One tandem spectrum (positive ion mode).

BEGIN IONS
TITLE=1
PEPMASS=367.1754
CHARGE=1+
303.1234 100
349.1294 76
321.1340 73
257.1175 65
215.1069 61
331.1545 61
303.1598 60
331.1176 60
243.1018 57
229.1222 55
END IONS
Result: Ion C19H27O7+, likely [M+H]+ of C19H26O7; structure open. tR 298 s.
Fragment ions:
- 215.1069 C14H15O2+ loss of C5H12O5
- 229.1222 C15H17O2+ loss of C4H10O5
- 257.1175 C16H17O3+ loss of C3H10O4
- 303.1234 C17H19O5+ loss of C2H8O2
- 303.1598 C18H23O4+ loss of CH2O2 + H2O
- 321.1340 C17H21O6+ loss of C2H6O
- 331.1545 C19H23O5+ loss of 2 H2O

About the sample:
Source given for the study: environmental samples
Mass spectrometer: Q Exactive
Study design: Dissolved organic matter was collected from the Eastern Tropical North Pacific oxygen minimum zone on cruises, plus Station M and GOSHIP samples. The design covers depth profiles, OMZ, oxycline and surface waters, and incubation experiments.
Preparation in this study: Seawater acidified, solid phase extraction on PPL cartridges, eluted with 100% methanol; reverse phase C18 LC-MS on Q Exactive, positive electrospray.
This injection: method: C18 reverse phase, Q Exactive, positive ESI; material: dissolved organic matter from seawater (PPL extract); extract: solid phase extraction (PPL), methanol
Dataset: Lab ETNP 2017 and 2018
